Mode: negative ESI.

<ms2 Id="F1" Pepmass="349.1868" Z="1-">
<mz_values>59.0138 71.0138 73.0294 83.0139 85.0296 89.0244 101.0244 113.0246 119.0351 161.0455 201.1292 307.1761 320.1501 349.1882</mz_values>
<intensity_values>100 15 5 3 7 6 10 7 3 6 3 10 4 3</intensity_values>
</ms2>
Composition C16H29O8-; not identified further. Likely class: Fatty Acyls. Estimated probability 1.00. Collision energy 27.5.
Fragment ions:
59.0138 C2H3O2-
71.0138 C3H3O2-
73.0294 C3H5O2-
85.0296 C4H5O2-
89.0244 C3H5O3-
101.0244 C4H5O3-
113.0246 C5H5O3-
161.0455 C6H9O5-
307.1761 C14H27O7-
349.1882 precursor

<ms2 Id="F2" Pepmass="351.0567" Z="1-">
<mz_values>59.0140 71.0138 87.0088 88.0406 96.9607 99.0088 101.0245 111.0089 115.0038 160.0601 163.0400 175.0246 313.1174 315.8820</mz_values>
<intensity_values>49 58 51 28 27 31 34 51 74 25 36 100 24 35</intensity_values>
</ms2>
Composition C12H15O12-; not identified further. Estimated probability 0.98. Collision energy 27.5.
Fragment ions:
59.0140 C2H3O2-
71.0138 C3H3O2-
87.0088 C3H3O3-
99.0088 C4H3O3-
101.0245 C4H5O3-
111.0089 C5H3O3-
115.0038 C4H3O4-
163.0400 C9H7O3-
175.0246 C6H7O6-

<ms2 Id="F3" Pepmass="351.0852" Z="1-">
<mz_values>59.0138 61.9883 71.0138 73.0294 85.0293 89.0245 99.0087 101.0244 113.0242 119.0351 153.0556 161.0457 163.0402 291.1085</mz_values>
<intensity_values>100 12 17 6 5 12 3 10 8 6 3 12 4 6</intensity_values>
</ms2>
Composition C14H20ClO8-; not identified further. Estimated probability 0.97. Collision energy 27.5.
Fragment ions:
59.0138 C2H3O2-
71.0138 C3H3O2-
73.0294 C3H5O2-
85.0293 C4H5O2-
89.0245 C3H5O3-
101.0244 C4H5O3-
113.0242 C5H5O3-
119.0351 C4H7O4-
161.0457 C6H9O5-
291.1085 C12H19O8-

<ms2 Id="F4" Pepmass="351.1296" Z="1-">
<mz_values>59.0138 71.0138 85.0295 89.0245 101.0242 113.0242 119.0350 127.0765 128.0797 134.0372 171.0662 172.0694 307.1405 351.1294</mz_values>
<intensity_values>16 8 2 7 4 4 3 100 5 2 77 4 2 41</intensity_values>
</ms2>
Composition C14H23O10-; not identified further. Likely class: Fatty Acyls. Estimated probability 1.00. Collision energy 27.5.
Fragment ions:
59.0138 C2H3O2-
71.0138 C3H3O2-
89.0245 C3H5O3-
127.0765 C7H11O2-
171.0662 C8H11O4-
351.1294 precursor

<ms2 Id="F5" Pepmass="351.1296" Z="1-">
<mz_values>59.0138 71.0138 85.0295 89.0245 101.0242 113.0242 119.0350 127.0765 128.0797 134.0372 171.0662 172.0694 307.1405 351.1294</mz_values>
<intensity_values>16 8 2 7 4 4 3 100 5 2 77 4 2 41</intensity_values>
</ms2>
Composition C14H23O10-; not identified further. Likely class: Fatty Acyls. Estimated probability 1.00. Collision energy 27.5.
Fragment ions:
59.0138 C2H3O2-
71.0138 C3H3O2-
89.0245 C3H5O3-
127.0765 C7H11O2-
171.0662 C8H11O4-
351.1294 precursor

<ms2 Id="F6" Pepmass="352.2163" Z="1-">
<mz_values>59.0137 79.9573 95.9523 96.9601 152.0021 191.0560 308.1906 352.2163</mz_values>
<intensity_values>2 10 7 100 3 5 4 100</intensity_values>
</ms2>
C16H34NO5S-; most likely C16H35NO5S as [M-H]-. No structure assigned. Likely class: Organic sulfuric acids and derivatives. Estimated probability 0.97. Collision energy 27.5.
Ranked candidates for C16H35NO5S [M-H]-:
CCCCCCCCCCCCN(CCO)CCOS(=O)(=O)O (in silico) 20%
none of these 80%
Fragment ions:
96.9601 HO4S-
352.2163 precursor

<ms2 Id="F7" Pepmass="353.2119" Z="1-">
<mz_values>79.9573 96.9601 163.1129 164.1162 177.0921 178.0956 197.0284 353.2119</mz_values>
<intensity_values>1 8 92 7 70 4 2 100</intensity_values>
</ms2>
C23H29O3-; most likely C23H30O3 as [M-H]-. No structure assigned. Likely class: Benzene and substituted derivatives. Estimated probability 1.00. Collision energy 27.5.
Ranked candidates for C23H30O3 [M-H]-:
Cc1cc(Cc2cc(C)cc(C(C)(C)C=O)c2O)c(O)c(C(C)(C)C)c1 (in silico) 10%
Cc1cc(C(C)(C)C)cc(Cc2cc(C(C)(C)C)cc(C=O)c2O)c1O 9%
Cc1cc(Cc2cc(C=O)cc(C(C)(C)C)c2O)c(O)c(C(C)(C)C)c1 (in silico) 4%
bis(3-tert-butyl-2-hydroxy-5-methylphenyl)methanone, Cc1cc(C(=O)c2cc(C)cc(C(C)(C)C)c2O)c(O)c(C(C)(C)C)c1 3%
none of these 74%
Fragment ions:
163.1129 C11H15O-
177.0921 C11H13O2-
353.2119 precursor

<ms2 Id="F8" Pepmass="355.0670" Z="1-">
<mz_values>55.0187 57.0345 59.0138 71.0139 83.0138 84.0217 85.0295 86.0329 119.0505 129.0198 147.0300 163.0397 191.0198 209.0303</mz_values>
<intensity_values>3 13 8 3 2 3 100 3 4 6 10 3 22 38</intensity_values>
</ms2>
Tentative: Coumaroyl + C6H9O8 (C15H16O10, [M-H]-), O=C(C=Cc1ccc(O)cc1)OC(C(=O)O)C(O)C(O)C(O)C(=O)O, or a close isomer. Compound class: Organic oxygen compounds / Organooxygen compounds. Collision energy 27.5.
Fragment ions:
85.0295 C4H5O2-
119.0505 C8H7O-
129.0198 C5H5O4-
147.0300 C5H7O5-
191.0198 C6H7O7-
209.0303 C6H9O8-

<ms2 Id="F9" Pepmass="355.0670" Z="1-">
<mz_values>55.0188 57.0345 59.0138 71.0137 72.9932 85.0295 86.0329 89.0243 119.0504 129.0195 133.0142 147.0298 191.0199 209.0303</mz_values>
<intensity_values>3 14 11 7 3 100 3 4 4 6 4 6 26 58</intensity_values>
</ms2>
[M-H]- of C15H16O10. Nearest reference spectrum Coumaroyl + C6H9O8, O=C(C=Cc1ccc(O)cc1)OC(C(=O)O)C(O)C(O)C(O)C(=O)O; the fit is partial, so an isomer is as likely. Class: Organic oxygen compounds / Organooxygen compounds. Collision energy 27.5.
Fragment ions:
59.0138 C2H3O2-
71.0137 C3H3O2-
85.0295 C4H5O2-
89.0243 C3H5O3-
147.0298 C5H7O5-
191.0199 C6H7O7-
209.0303 C6H9O8-

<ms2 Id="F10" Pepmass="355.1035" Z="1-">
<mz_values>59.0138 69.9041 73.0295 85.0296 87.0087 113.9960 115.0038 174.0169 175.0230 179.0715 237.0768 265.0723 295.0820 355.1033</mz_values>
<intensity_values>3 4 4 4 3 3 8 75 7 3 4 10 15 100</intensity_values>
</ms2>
Composition C16H19O9-; not identified further. Estimated probability 0.96. Collision energy 27.5.
Fragment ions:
59.0138 C2H3O2-
73.0295 C3H5O2-
85.0296 C4H5O2-
87.0087 C3H3O3-
115.0038 C4H3O4-
174.0169 C6H6O6-•
179.0715 C10H11O3-
237.0768 C12H13O5-
265.0723 C13H13O6-
355.1033 precursor

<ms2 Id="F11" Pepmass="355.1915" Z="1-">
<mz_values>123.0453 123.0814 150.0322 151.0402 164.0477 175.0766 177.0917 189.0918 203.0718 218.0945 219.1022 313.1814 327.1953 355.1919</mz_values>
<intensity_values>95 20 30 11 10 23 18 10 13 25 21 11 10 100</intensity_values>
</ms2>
C22H27O4-; most likely C22H28O4 as [M-H]-. No structure assigned. Estimated probability 0.99. Collision energy 27.5.
Fragment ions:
123.0453 C7H7O2-
123.0814 C8H11O-
150.0322 C8H6O3-•
151.0402 C8H7O3-
164.0477 C9H8O3-•
175.0766 C11H11O2-
177.0917 C11H13O2-
189.0918 C12H13O2-
203.0718 C12H11O3-
218.0945 C13H14O3-•
313.1814 C20H25O3-
355.1919 precursor

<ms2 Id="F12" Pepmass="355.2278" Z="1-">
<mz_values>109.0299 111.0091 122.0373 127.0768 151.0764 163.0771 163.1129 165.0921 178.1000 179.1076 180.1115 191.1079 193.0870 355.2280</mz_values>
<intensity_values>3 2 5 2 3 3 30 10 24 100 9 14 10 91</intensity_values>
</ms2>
C23H31O3-; most likely C23H32O3 as [M-H]-. No structure assigned. Likely class: Benzene and substituted derivatives. Estimated probability 0.97. Collision energy 27.5.
Fragment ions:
163.1129 C11H15O-
165.0921 C10H13O2-
178.1000 C11H14O2-•
179.1076 C11H15O2-
191.1079 C12H15O2-
193.0870 C11H13O3-
355.2280 precursor

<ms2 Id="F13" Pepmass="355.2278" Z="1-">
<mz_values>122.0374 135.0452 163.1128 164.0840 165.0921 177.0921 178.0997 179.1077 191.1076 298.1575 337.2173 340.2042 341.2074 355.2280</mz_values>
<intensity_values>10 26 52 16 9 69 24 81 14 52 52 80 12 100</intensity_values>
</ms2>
C23H31O3-; most likely C23H32O3 as [M-H]-. No structure assigned. Estimated probability 0.99. Collision energy 27.5.
Fragment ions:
122.0374 C7H6O2-•
135.0452 C8H7O2-
163.1128 C11H15O-
164.0840 C10H12O2-•
165.0921 C10H13O2-
177.0921 C11H13O2-
178.0997 C11H14O2-•
179.1077 C11H15O2-
191.1076 C12H15O2-
298.1575 C19H22O3-•
337.2173 C23H29O2-
355.2280 precursor

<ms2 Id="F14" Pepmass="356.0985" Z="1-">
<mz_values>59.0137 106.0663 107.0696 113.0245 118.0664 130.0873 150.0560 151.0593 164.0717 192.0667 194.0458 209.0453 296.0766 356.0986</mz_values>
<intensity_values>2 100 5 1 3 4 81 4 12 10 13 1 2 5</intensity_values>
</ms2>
C15H18NO9-; most likely C15H19NO9 as [M-H]-. No structure assigned. Likely class: Pyridines and derivatives. Estimated probability 0.98. Collision energy 27.5.
Fragment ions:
106.0663 C7H8N-
150.0560 C8H8NO2-
164.0717 C9H10NO2-
192.0667 C10H10NO3-
194.0458 C9H8NO4-
356.0986 precursor

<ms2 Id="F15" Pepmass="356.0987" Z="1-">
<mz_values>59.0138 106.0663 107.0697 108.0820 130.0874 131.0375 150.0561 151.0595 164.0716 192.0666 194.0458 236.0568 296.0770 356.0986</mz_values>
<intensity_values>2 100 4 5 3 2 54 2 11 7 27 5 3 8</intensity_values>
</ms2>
C15H18NO9-; most likely C15H19NO9 as [M-H]-. No structure assigned. Likely class: Pyridines and derivatives. Estimated probability 0.98. Collision energy 27.5.
Fragment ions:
106.0663 C7H8N-
108.0820 C7H10N-
150.0561 C8H8NO2-
164.0716 C9H10NO2-
192.0666 C10H10NO3-
194.0458 C9H8NO4-
236.0568 C11H10NO5-
356.0986 precursor

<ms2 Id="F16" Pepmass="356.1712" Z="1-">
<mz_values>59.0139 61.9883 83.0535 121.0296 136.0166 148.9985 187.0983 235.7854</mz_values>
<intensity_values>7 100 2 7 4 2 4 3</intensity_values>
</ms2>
Composition C17H26NO7-; not identified further. Estimated probability 0.98. Collision energy 27.5.
Fragment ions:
59.0139 C2H3O2-
121.0296 C7H5O2-

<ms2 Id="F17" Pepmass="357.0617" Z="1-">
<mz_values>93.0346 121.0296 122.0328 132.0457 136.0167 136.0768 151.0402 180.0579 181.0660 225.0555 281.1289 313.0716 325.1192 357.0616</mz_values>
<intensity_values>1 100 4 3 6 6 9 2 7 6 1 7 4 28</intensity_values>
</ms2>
C18H13O8-; most likely C18H14O8 as [M-H]-. No structure assigned. Estimated probability 0.96. Collision energy 27.5.
Ranked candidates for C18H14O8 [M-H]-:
4-[2-(4-carboxybenzoyl)oxyethoxycarbonyl]benzoic acid, O=C(O)c1ccc(C(=O)OCCOC(=O)c2ccc(C(=O)O)cc2)cc1 30%
3-[2-(3-carboxybenzoyl)oxyethoxycarbonyl]benzoic acid, O=C(O)c1cccc(C(=O)OCCOC(=O)c2cccc(C(=O)O)c2)c1 5%
none of these 65%
Fragment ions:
121.0296 C7H5O2-
151.0402 C8H7O3-
181.0660 C13H9O-
225.0555 C14H9O3-
313.0716 C17H13O6-
357.0616 precursor

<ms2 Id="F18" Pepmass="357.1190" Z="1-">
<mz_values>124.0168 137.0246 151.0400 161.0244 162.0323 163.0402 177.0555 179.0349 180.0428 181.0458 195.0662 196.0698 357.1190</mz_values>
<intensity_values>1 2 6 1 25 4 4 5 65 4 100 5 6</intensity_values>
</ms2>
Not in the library, but it fragments like Syringin (COc1cc(C=CCO)cc(OC)c1OC1OC(CO)C(O)C(O)C1O) offset by -14.0157 = -CH2. (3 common, 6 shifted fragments) Likely C16H22O9, observed as [M-H]-. The scaffold is a hypothesis. Collision energy 27.5.
Fragment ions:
137.0246 C7H5O3-
151.0400 C8H7O3-
161.0244 C9H5O3-
162.0323 C9H6O3-•
163.0402 C9H7O3-
177.0555 C10H9O3-
179.0349 C9H7O4-
180.0428 C9H8O4-•
195.0662 C10H11O4-
357.1190 precursor

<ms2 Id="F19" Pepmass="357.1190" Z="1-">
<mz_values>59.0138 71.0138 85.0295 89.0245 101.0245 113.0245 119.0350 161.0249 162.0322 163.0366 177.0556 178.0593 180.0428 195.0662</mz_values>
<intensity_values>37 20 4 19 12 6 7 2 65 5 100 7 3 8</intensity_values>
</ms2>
Level 3: related to the [M-H]- ion of Hydroxytyrosol 1-O-glucoside, OCC1OC(OCCc2ccc(O)c(O)c2)C(O)C(O)C1O, with +C2H2O (+42.0106 Da). 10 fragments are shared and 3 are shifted. Ion C16H21O9-, neutral C16H22O9. The link is tentative. Collision energy 27.5.
Fragment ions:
59.0138 C2H3O2-
71.0138 C3H3O2-
85.0295 C4H5O2-
89.0245 C3H5O3-
101.0245 C4H5O3-
113.0245 C5H5O3-
119.0350 C4H7O4-
177.0556 C10H9O3-
195.0662 C10H11O4-

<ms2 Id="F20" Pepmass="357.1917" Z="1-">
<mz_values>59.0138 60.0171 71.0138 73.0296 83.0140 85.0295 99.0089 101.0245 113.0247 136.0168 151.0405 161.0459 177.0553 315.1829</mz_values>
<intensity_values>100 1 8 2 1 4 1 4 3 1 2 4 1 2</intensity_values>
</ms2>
C18H29O7-; most likely C18H30O7 as [M-H]-. No structure assigned. Estimated probability 0.97. Collision energy 27.5.
Fragment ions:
59.0138 C2H3O2-
71.0138 C3H3O2-
85.0295 C4H5O2-
101.0245 C4H5O3-

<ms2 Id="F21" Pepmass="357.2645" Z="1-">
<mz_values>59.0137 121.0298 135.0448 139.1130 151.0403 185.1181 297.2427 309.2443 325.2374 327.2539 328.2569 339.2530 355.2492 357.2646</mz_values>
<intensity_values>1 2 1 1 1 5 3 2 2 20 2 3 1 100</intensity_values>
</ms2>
Composition C20H37O5-; not identified further. Likely class: Fatty Acyls. Estimated probability 1.00. Collision energy 27.5.
Fragment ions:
121.0298 C7H5O2-
139.1130 C9H15O-
151.0403 C8H7O3-
185.1181 C10H17O3-
309.2443 C19H33O3-
327.2539 C19H35O4-
357.2646 precursor

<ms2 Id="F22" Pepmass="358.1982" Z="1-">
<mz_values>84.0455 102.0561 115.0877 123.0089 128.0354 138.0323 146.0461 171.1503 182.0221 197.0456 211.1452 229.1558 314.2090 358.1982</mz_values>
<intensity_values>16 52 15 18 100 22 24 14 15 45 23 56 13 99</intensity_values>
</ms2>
Composition C16H28N3O6-; not identified further. Estimated probability 1.00. Collision energy 27.5.
Fragment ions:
84.0455 C4H6NO-
102.0561 C4H8NO2-
115.0877 C5H11N2O-
128.0354 C5H6NO3-
138.0323 C7H6O3-•
146.0461 C5H8NO4-
171.1503 C9H19N2O-
182.0221 C6H4N3O4-
197.0456 C9H9O5-
211.1452 C11H19N2O2-
229.1558 C11H21N2O3-
314.2090 C15H28N3O4-
358.1982 precursor

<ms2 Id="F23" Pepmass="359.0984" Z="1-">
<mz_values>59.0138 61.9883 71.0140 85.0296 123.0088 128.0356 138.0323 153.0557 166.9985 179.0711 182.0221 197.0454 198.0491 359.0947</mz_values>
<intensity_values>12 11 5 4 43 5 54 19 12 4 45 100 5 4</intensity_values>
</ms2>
Composition C15H19O10-; not identified further. Likely class: Tannins. Estimated probability 1.00. Collision energy 27.5.
Fragment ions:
59.0138 C2H3O2-
71.0140 C3H3O2-
138.0323 C7H6O3-•
153.0557 C8H9O3-
179.0711 C10H11O3-
182.0221 C8H6O5-•
197.0454 C9H9O5-

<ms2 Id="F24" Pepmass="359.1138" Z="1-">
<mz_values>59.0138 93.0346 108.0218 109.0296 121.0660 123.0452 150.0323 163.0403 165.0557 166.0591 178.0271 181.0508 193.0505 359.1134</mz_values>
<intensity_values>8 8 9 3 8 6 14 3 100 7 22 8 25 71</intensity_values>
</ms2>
Composition C19H19O7-; not identified further. Estimated probability 1.00. Collision energy 27.5.
Fragment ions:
59.0138 C2H3O2-
93.0346 C6H5O-
121.0660 C8H9O-
123.0452 C7H7O2-
150.0323 C8H6O3-•
165.0557 C9H9O3-
178.0271 C9H6O4-•
181.0508 C9H9O4-
193.0505 C10H9O4-
359.1134 precursor

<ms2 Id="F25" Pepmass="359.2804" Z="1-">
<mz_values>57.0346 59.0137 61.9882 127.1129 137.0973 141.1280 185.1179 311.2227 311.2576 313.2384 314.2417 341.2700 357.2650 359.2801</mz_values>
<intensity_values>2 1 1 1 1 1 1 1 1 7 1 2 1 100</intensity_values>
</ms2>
C20H39O5-; most likely C20H40O5 as [M-H]-. No structure assigned. Likely class: Fatty Acyls. Estimated probability 0.99. Collision energy 27.5.
Ranked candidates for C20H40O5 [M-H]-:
ethyl 9,10,18-trihydroxyoctadecanoate, CCOC(=O)CCCCCCCC(O)C(O)CCCCCCCCO 10%
none of these 90%
Fragment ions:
57.0346 C3H5O-
59.0137 C2H3O2-
127.1129 C8H15O-
137.0973 C9H13O-
141.1280 C9H17O-
185.1179 C10H17O3-
311.2227 C18H31O4-
313.2384 C18H33O4-
341.2700 C20H37O4-
359.2801 precursor

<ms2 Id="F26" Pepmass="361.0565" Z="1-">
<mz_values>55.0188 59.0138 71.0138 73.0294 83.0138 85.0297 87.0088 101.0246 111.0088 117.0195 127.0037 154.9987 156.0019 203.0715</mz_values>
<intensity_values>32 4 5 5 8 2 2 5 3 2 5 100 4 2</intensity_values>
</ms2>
Best ion formula, uncertain: C17H13O9-. Estimated probability 0.88. Collision energy 27.5.
Fragment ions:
55.0188 C3H3O-
71.0138 C3H3O2-
73.0294 C3H5O2-
83.0138 C4H3O2-
101.0246 C4H5O3-
127.0037 C5H3O4-

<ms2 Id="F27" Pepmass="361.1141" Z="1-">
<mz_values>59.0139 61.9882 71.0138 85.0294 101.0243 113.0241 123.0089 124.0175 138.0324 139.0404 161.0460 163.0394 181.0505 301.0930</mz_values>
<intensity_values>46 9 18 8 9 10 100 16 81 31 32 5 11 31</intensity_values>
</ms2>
C15H21O10-; most likely C13H18O8 as [M+CH3COO]-. No structure assigned. Likely class: Organooxygen compounds. Estimated probability 0.99. Collision energy 27.5.
Fragment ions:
59.0139 C2H3O2-
71.0138 C3H3O2-
85.0294 C4H5O2-
101.0243 C4H5O3-
113.0241 C5H5O3-
124.0175 C6H4O3-•
138.0324 C7H6O3-•
139.0404 C7H7O3-
161.0460 C6H9O5-
181.0505 C9H9O4-
301.0930 C13H17O8-

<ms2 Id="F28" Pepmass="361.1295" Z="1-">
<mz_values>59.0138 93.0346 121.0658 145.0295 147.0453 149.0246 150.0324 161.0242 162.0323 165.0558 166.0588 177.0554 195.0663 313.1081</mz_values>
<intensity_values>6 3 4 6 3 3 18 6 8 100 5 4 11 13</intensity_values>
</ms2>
Composition C19H21O7-; not identified further. Estimated probability 1.00. Collision energy 27.5.
Fragment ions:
59.0138 C2H3O2-
145.0295 C9H5O2-
150.0324 C8H6O3-•
161.0242 C9H5O3-
165.0558 C9H9O3-
195.0663 C10H11O4-
313.1081 C18H17O5-

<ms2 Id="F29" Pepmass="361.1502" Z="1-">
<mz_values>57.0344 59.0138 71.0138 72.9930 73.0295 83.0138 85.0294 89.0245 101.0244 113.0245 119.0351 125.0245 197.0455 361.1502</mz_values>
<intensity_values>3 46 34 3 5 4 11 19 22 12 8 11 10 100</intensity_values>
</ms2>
C16H25O9-; most likely C16H26O9 as [M-H]-. No structure assigned. Estimated probability 0.96. Collision energy 27.5.
Fragment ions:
57.0344 C3H5O-
59.0138 C2H3O2-
71.0138 C3H3O2-
72.9930 C2HO3-
73.0295 C3H5O2-
83.0138 C4H3O2-
85.0294 C4H5O2-
89.0245 C3H5O3-
101.0244 C4H5O3-
113.0245 C5H5O3-
119.0351 C4H7O4-
125.0245 C6H5O3-
197.0455 C9H9O5-
361.1502 precursor

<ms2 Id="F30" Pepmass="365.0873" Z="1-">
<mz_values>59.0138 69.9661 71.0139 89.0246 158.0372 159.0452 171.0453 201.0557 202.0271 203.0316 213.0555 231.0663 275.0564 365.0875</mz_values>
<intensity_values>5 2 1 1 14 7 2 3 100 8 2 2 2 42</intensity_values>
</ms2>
C17H18O9, seen as [M-H]-. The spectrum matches 1-hydroxy-4-[(2S,3R,4S,5S,6R)-3,4,5-trihydroxy-6-(hydroxymethyl)oxan-2-yl]oxynaphthalene-2-carboxylic acid, O=C(O)c1cc(OC2OC(CO)C(O)C(O)C2O)c2ccccc2c1O (MSI level 2). Regioisomers cannot be ruled out by MS2. Class: Organic oxygen compounds / Organooxygen compounds. Collision energy 27.5.
Fragment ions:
158.0372 C10H6O2-•
159.0452 C10H7O2-
171.0453 C11H7O2-
201.0557 C12H9O3-
202.0271 C11H6O4-•
213.0555 C13H9O3-
231.0663 C13H11O4-
365.0875 precursor

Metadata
Organism listed for the study: Arundina graminifolia
MS platform: Q Exactive
Data set: Reference metabolome of Arundina graminifolia, several tissues, redundant spectra removed
